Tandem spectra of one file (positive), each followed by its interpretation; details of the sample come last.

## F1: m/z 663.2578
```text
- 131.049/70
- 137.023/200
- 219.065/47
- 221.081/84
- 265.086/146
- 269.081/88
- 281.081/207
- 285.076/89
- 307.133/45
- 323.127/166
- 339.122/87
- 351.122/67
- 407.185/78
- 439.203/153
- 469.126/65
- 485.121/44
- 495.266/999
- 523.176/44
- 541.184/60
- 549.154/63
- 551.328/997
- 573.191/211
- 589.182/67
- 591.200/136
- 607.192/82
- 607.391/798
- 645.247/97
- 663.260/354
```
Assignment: No annotation. It comes off at 476 s.

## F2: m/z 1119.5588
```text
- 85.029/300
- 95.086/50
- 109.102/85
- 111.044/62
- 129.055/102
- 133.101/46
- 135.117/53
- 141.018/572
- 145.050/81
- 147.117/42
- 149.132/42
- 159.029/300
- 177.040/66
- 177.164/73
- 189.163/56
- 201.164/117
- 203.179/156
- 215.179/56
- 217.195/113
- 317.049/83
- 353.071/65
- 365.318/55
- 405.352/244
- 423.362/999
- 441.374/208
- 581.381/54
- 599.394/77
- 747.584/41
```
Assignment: C54H87O24+; most likely C54H86O24 as [M+H]+. No structure assigned. Class: Prenol lipids. (p = 0.93). It comes off at 354 s.
Peak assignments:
441.374: C30H49O2+
423.362: C30H47O+
405.352: C30H45+
365.318: C27H41+
353.071: C12H17O12+
317.049: C12H13O10+
217.195: C16H25+
215.179: C16H23+
203.179: C15H23+
201.164: C15H21+
189.163: C14H21+
177.164: C13H21+
177.040: C6H9O6+
159.029: C6H7O5+
149.132: C11H17+
147.117: C11H15+
145.050: C6H9O4+
141.018: C6H5O4+
135.117: C10H15+
133.101: C10H13+
129.055: C6H9O3+
111.044: C6H7O2+
109.102: C8H13+
95.086: C7H11+
85.029: C4H5O2+

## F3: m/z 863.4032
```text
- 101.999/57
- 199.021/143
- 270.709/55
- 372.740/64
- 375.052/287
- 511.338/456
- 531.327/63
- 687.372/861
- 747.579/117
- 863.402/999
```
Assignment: C42H64NaO17+; most likely C42H64O17 as [M+Na]+. No structure assigned. (p = 0.98). It comes off at 341 s.
Peak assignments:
863.402: C42H64NaO17+ precursor
687.372: C36H56NaO11+ loss of C6H8O6
531.327: C29H48NaO7+
511.338: C30H48NaO5+
199.021: C6H8NaO6+

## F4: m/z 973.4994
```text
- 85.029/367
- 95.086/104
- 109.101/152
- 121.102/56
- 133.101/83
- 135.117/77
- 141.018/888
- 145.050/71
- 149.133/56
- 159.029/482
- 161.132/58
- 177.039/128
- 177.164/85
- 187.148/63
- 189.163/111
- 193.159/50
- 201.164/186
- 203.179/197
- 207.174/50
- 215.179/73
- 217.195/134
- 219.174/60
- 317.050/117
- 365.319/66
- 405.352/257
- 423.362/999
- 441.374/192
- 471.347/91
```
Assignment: C48H77O20+; most likely C48H76O20 as [M+H]+. No structure assigned. (p = 0.97). It comes off at 358 s.
Peak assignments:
471.347: C30H47O4+
441.374: C30H49O2+
423.362: C30H47O+
405.352: C30H45+
365.319: C27H41+
317.050: C12H13O10+
219.174: C15H23O+
217.195: C16H25+
215.179: C16H23+
207.174: C14H23O+
203.179: C15H23+
201.164: C15H21+
193.159: C13H21O+
189.163: C14H21+
187.148: C14H19+
177.164: C13H21+
177.039: C6H9O6+
161.132: C12H17+
159.029: C6H7O5+
149.133: C11H17+
145.050: C6H9O4+
141.018: C6H5O4+
135.117: C10H15+
133.101: C10H13+
121.102: C9H13+
109.101: C8H13+
95.086: C7H11+
85.029: C4H5O2+

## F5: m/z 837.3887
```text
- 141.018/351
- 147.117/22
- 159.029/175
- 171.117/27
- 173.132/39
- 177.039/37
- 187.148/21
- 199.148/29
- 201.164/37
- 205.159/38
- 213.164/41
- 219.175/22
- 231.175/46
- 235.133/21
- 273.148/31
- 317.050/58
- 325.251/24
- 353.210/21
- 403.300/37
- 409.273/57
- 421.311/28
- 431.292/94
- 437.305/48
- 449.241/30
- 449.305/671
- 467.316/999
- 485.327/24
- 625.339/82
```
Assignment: C42H61O17+; most likely C42H60O17 as [M+H]+. No structure assigned. (p = 0.96). It comes off at 366 s.
Peak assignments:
625.339: C36H49O9+
467.316: C30H43O4+
449.305: C30H41O3+
437.305: C29H41O3+
431.292: C30H39O2+
409.273: C27H37O3+
317.050: C12H13O10+
231.175: C16H23O+
213.164: C16H21+
159.029: C6H7O5+
141.018: C6H5O4+
Candidates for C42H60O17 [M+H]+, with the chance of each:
CC1(C(=O)O)CC(=O)C2(C)CCC3(C)C(=C2C1)C=CC1C2(C)CCC(OC4OC(C(=O)O)C(O)C(O)C4OC4OC(C(=O)O)C(O)C(O)C4O)C(C)(CO)C2CCC13C (0.13)
something else (0.87)

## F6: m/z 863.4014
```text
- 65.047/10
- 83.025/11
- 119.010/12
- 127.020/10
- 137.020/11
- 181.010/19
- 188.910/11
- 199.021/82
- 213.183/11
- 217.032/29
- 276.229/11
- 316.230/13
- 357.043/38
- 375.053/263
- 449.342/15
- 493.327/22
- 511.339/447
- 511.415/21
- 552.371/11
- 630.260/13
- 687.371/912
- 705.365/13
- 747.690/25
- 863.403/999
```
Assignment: C42H64NaO17+; most likely C42H64O17 as [M+Na]+. No structure assigned. (p = 0.99). It comes off at 380 s.
Peak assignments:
863.403: C42H64NaO17+ precursor
687.371: C36H56NaO11+ loss of C6H8O6
375.053: C12H16NaO12+
199.021: C6H8NaO6+

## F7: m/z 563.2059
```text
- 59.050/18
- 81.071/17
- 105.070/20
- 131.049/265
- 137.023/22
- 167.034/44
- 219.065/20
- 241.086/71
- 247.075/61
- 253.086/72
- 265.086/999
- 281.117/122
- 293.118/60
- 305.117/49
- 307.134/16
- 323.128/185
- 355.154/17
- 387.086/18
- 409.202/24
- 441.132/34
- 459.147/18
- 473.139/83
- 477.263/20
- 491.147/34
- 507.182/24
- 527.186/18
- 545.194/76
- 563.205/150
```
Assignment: C35H31O7+; most likely C35H30O7 as [M+H]+. No structure assigned. (p = 0.93). It comes off at 493 s.
Peak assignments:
563.205: C35H31O7+ precursor
545.194: C35H29O6+ loss of H2O
473.139: C31H21O5+ loss of C4H10O2
323.128: C20H19O4+
305.117: C20H17O3+
293.118: C19H17O3+
281.117: C18H17O3+
265.086: C17H13O3+
253.086: C16H13O3+
247.075: C17H11O2+
241.086: C15H13O3+
167.034: C8H7O4+
131.049: C9H7O+

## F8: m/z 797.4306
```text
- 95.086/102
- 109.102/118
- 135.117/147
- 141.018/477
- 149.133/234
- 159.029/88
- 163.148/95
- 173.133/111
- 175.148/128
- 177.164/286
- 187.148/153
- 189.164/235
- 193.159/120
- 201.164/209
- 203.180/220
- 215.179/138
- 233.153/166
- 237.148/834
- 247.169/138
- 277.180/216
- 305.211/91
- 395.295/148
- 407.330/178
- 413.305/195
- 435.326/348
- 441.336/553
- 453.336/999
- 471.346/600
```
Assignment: C41H65O15+; most likely C41H64O15 as [M+H]+. No structure assigned. (p = 0.94). It comes off at 396 s.
Peak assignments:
471.346: C30H47O4+
453.336: C30H45O3+
441.336: C29H45O3+
435.326: C30H43O2+
413.305: C27H41O3+
407.330: C29H43O+
395.295: C27H39O2+
305.211: C19H29O3+
277.180: C17H25O3+
247.169: C16H23O2+
237.148: C14H21O3+
233.153: C15H21O2+
215.179: C16H23+
203.180: C15H23+
201.164: C15H21+
193.159: C13H21O+
189.164: C14H21+
187.148: C14H19+
177.164: C13H21+
175.148: C13H19+
173.133: C13H17+
163.148: C12H19+
159.029: C6H7O5+
149.133: C11H17+
141.018: C6H5O4+
135.117: C10H15+
109.102: C8H13+
95.086: C7H11+

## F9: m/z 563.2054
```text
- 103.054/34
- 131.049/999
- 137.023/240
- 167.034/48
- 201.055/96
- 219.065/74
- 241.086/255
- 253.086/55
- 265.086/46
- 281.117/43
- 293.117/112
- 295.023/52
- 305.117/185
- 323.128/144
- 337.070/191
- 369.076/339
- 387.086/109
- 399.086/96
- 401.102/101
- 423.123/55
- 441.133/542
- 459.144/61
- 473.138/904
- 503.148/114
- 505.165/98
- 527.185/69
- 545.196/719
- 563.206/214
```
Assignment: C35H31O7+; most likely C35H30O7 as [M+H]+. No structure assigned. (p = 0.93). It comes off at 463 s.
Peak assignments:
563.206: C35H31O7+ precursor
545.196: C35H29O6+ loss of H2O
527.185: C35H27O5+ loss of 2 H2O
505.165: C32H25O6+ loss of C3H6O
503.148: C32H23O6+ loss of C3H8O
473.138: C31H21O5+ loss of C4H10O2
459.144: C27H23O7+ loss of C8H8
441.133: C27H21O6+ loss of C8H10O
423.123: C27H19O5+ loss of C8H12O2
401.102: C24H17O6+ loss of C11H14O
399.086: C24H15O6+ loss of C11H16O
387.086: C23H15O6+ loss of C12H16O
369.076: C23H13O5+ loss of C12H18O2
337.070: C19H13O6+
323.128: C20H19O4+
305.117: C20H17O3+
293.117: C19H17O3+
281.117: C18H17O3+
265.086: C17H13O3+
253.086: C16H13O3+
241.086: C15H13O3+
219.065: C12H11O4+
201.055: C12H9O3+
167.034: C8H7O4+
137.023: C7H5O3+
131.049: C9H7O+

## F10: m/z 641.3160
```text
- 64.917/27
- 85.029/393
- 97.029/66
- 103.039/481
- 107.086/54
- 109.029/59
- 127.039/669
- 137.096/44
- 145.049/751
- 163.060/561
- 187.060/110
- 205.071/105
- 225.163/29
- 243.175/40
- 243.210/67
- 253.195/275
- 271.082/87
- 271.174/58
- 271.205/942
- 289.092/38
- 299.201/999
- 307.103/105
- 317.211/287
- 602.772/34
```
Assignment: C32H49O13+; most likely C32H48O13 as [M+H]+. No structure assigned. (p = 0.85). It comes off at 373 s.
Peak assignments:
317.211: C20H29O3+
307.103: C12H19O9+
299.201: C20H27O2+
271.205: C19H27O+
271.082: C12H15O7+
253.195: C19H25+
243.210: C18H27+
205.071: C8H13O6+
187.060: C8H11O5+
163.060: C6H11O5+
145.049: C6H9O4+
137.096: C9H13O+
127.039: C6H7O3+
109.029: C6H5O2+
107.086: C8H11+
103.039: C4H7O3+
97.029: C5H5O2+
85.029: C4H5O2+

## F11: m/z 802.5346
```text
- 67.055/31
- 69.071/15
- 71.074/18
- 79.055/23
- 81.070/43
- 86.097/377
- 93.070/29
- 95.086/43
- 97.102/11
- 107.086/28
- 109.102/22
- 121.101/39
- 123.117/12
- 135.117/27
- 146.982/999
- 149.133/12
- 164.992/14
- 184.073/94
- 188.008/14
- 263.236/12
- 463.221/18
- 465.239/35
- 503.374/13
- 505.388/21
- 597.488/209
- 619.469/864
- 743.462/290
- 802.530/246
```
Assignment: Lipid PC 36:5 (C44H78NO8P, [M+Na]+); chains and positions are not fixed. (p = 0.94). It comes off at 500 s.
Peak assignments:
802.530: C44H78NNaO8P+ precursor
743.462: C41H69NaO8P+ loss of C3H9N
146.982: C2H5NaO4P+
95.086: C7H11+
86.097: C5H12N+
81.070: C6H9+

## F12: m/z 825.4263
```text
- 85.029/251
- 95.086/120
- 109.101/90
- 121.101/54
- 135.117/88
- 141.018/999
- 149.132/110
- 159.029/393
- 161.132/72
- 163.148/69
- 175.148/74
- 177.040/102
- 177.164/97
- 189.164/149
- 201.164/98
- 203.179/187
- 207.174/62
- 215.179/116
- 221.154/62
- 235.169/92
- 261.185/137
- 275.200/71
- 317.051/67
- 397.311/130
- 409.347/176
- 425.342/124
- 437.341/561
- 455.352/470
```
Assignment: C42H65O16+; most likely C42H64O16 as [M+H]+. No structure assigned. Class: Prenol lipids. (p = 0.99). It comes off at 435 s.
Peak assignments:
455.352: C30H47O3+
437.341: C30H45O2+
425.342: C29H45O2+
409.347: C29H45O+
397.311: C27H41O2+
317.051: C12H13O10+
275.200: C18H27O2+
261.185: C17H25O2+
235.169: C15H23O2+
221.154: C14H21O2+
215.179: C16H23+
207.174: C14H23O+
203.179: C15H23+
201.164: C15H21+
189.164: C14H21+
177.164: C13H21+
177.040: C6H9O6+
175.148: C13H19+
163.148: C12H19+
161.132: C12H17+
159.029: C6H7O5+
149.132: C11H17+
141.018: C6H5O4+
135.117: C10H15+
121.101: C9H13+
109.101: C8H13+
95.086: C7H11+
85.029: C4H5O2+

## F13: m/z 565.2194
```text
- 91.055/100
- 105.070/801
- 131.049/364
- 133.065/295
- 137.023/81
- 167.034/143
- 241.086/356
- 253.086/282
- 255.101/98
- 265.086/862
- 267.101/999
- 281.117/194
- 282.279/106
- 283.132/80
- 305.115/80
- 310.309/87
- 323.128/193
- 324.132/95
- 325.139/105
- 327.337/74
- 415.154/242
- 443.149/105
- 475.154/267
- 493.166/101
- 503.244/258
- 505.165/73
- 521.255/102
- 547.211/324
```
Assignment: C35H33O7+; most likely C35H32O7 as [M+H]+. No structure assigned. (p = 0.91). It comes off at 490 s.
Peak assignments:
547.211: C35H31O6+ loss of H2O
505.165: C32H25O6+ loss of C3H8O
493.166: C31H25O6+ loss of C4H8O
475.154: C31H23O5+ loss of C4H10O2
443.149: C27H23O6+ loss of C8H10O
415.154: C26H23O5+ loss of C9H10O2
323.128: C20H19O4+
283.132: C18H19O3+
281.117: C18H17O3+
267.101: C17H15O3+
265.086: C17H13O3+
255.101: C16H15O3+
253.086: C16H13O3+
241.086: C15H13O3+
167.034: C8H7O4+
137.023: C7H5O3+
133.065: C9H9O+
131.049: C9H7O+
105.070: C8H9+
91.055: C7H7+

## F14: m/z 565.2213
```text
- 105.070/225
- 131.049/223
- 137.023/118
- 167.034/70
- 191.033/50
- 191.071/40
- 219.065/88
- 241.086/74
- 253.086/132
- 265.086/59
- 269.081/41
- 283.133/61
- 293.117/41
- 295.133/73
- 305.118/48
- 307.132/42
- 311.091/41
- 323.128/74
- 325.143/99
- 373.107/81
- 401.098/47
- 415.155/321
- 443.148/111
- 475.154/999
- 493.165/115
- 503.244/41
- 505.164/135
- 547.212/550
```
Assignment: C35H33O7+; most likely C35H32O7 as [M+H]+. No structure assigned. (p = 0.92). It comes off at 466 s.
Peak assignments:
547.212: C35H31O6+ loss of H2O
505.164: C32H25O6+ loss of C3H8O
493.165: C31H25O6+ loss of C4H8O
475.154: C31H23O5+ loss of C4H10O2
443.148: C27H23O6+ loss of C8H10O
415.155: C26H23O5+ loss of C9H10O2
373.107: C23H17O5+ loss of C12H16O2
325.143: C20H21O4+
323.128: C20H19O4+
311.091: C18H15O5+
307.132: C20H19O3+
305.118: C20H17O3+
295.133: C19H19O3+
293.117: C19H17O3+
283.133: C18H19O3+
269.081: C16H13O4+
265.086: C17H13O3+
253.086: C16H13O3+
241.086: C15H13O3+
219.065: C12H11O4+
191.033: C10H7O4+
167.034: C8H7O4+
137.023: C7H5O3+
131.049: C9H7O+
105.070: C8H9+

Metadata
Species: Glycyrrhiza lepidota
Instrument: Orbitrap Fusion
Study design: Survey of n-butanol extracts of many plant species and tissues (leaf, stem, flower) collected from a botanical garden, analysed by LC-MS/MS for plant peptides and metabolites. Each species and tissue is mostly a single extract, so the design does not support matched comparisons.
Setting: botanical garden, adult live plants
Study: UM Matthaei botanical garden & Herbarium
Keywords: Plant peptides
Repository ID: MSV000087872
